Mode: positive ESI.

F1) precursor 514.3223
81.0701 ... 12 "C6H9+"
83.0857 ... 2
87.0442 ... 10 "C4H7O2+"
89.0598 ... 60 "C4H9O2+"
97.0648 ... 3
99.0441 ... 100 "C5H7O2+"
99.0805 ... 24 "C6H11O+"
117.0547 ... 8 "C5H9O3+"
133.0860 ... 44 "C6H13O3+"
143.0703 ... 3
143.1068 ... 9 "C8H15O2+"
161.0810 ... 2
177.1124 ... 11 "C8H17O4+"
187.1332 ... 4
195.1226 ... 4 "C8H19O5+"
215.1265 ... 4
231.1587 ... 4 "C12H23O4+"
259.1538 ... 3
303.1803 ... 9
347.2077 ... 5
479.1892 ... 2
497.2962 ... 15 "C23H45O11+ (loss of NH3)"
Result: C23H48NO11+; most likely C23H44O11 as [M+NH4]+. No structure assigned. It comes off at 6.6 min.

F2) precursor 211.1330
81.0701 ... 5 "C6H9+"
93.0699 ... 7 "C7H9+"
95.0492 ... 10 "C6H7O+"
95.0856 ... 6 "C7H11+"
99.0441 ... 10 "C5H7O2+"
105.0335 ... 62 "C7H5O+"
105.0698 ... 8 "C8H9+"
107.0855 ... 16 "C8H11+"
109.0648 ... 7 "C7H9O+"
109.1012 ... 5 "C8H13+"
119.0856 ... 6 "C9H11+ (loss of C3H8O3)"
133.1012 ... 10 "C10H13+ (loss of C2H6O3)"
135.0805 ... 11 "C9H11O+ (loss of C3H8O2)"
137.0961 ... 5 "C9H13O+ (loss of C3H6O2)"
147.1169 ... 11 "C11H15+ (loss of CH2O2 + H2O)"
149.0598 ... 100 "C9H9O2+ (loss of C3H10O)"
151.1118 ... 9 "C10H15O+ (loss of C2H4O2)"
153.0910 ... 6 "C9H13O2+ (loss of C3H6O)"
165.1275 ... 5 "C11H17O+ (loss of CH2O2)"
175.1118 ... 10 "C12H15O+ (loss of 2 H2O)"
193.1225 ... 12 "C12H17O2+ (loss of H2O)"
211.1328 ... 7 "C12H19O3+ (precursor)"
Result: Ion formula C12H19O3+; adduct and structure open. It comes off at 6.6 min.

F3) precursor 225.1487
83.0857 ... 30 "C6H11+"
95.0856 ... 25 "C7H11+"
97.0648 ... 45 "C6H9O+"
99.0441 ... 29 "C5H7O2+"
105.0336 ... 100 "C7H5O+"
107.0855 ... 37 "C8H11+"
111.0805 ... 34 "C7H11O+"
119.0856 ... 31 "C9H11+"
121.1012 ... 44 "C9H13+"
123.0805 ... 28 "C8H11O+"
129.0910 ... 27 "C7H13O2+ (loss of C6H8O)"
147.1169 ... 32 "C11H15+ (loss of C2H6O3)"
149.0598 ... 42
149.0962 ... 52 "C10H13O+ (loss of C3H8O2)"
161.1327 ... 48 "C12H17+ (loss of CH2O2 + H2O)"
163.0755 ... 68 "C10H11O2+ (loss of C3H10O)"
165.0912 ... 27 "C10H13O2+ (loss of C3H8O)"
165.1274 ... 27 "C11H17O+ (loss of C2H4O2)"
179.1430 ... 37 "C12H19O+ (loss of CH2O2)"
189.1274 ... 44 "C13H17O+ (loss of 2 H2O)"
207.1379 ... 87 "C13H19O2+ (loss of H2O)"
225.1478 ... 39 "C13H21O3+ (precursor)"
Result: Ion formula C13H21O3+; adduct and structure open. It comes off at 6.6 min.

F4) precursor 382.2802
85.0649 ... 6 "C5H9O+"
97.0648 ... 22 "C6H9O+"
109.0648 ... 5 "C7H9O+"
115.0754 ... 100 "C6H11O2+"
117.0911 ... 11 "C6H13O2+"
153.0911 ... 7 "C9H13O2+"
210.1098 ... 4
214.9891 ... 7
273.1489 ... 4
287.1647 ... 4
301.1436 ... 9
301.1804 ... 7
305.1379 ... 4
311.1642 ... 5
319.1543 ... 11
319.1899 ... 5
329.1377 ... 6
329.1750 ... 12
347.1484 ... 18
347.1864 ... 23
365.1593 ... 17
365.1978 ... 7
Result: C18H40NO7+; most likely C18H36O7 as [M+NH4]+. No structure assigned. It comes off at 6.6 min.

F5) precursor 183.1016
81.0700 ... 25 "C6H9+"
85.0285 ... 12 "C4H5O2+ (loss of C6H10O)"
93.0699 ... 27 "C7H9+ (loss of C3H6O3)"
95.0491 ... 18 "C6H7O+ (loss of C4H8O2)"
95.0855 ... 56 "C7H11+ (loss of C3H4O3)"
97.0648 ... 28 "C6H9O+ (loss of C4H6O2)"
99.0441 ... 44 "C5H7O2+ (loss of C5H8O)"
105.0699 ... 18 "C8H9+ (loss of C2H6O3)"
107.0855 ... 15 "C8H11+ (loss of C2H4O3)"
109.0649 ... 11 "C7H9O+ (loss of C3H6O2)"
109.1012 ... 13 "C8H13+ (loss of C2H2O3)"
113.9637 ... 15
119.0855 ... 28 "C9H11+ (loss of CH2O2 + H2O)"
123.0804 ... 100 "C8H11O+ (loss of C2H4O2)"
125.0597 ... 40 "C7H9O2+ (loss of C3H6O)"
137.0961 ... 34 "C9H13O+ (loss of CH2O2)"
147.0804 ... 45 "C10H11O+ (loss of 2 H2O)"
147.1169 ... 20
155.1067 ... 16 "C9H15O2+ (loss of CO)"
165.0911 ... 96 "C10H13O2+ (loss of H2O)"
165.1273 ... 11
183.1016 ... 35 "C10H15O3+ (precursor)"
Result: Ion formula C10H15O3+; adduct and structure open. It comes off at 6.6 min.

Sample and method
Source given for the study: environmental samples
Instrument: Q Exactive
Study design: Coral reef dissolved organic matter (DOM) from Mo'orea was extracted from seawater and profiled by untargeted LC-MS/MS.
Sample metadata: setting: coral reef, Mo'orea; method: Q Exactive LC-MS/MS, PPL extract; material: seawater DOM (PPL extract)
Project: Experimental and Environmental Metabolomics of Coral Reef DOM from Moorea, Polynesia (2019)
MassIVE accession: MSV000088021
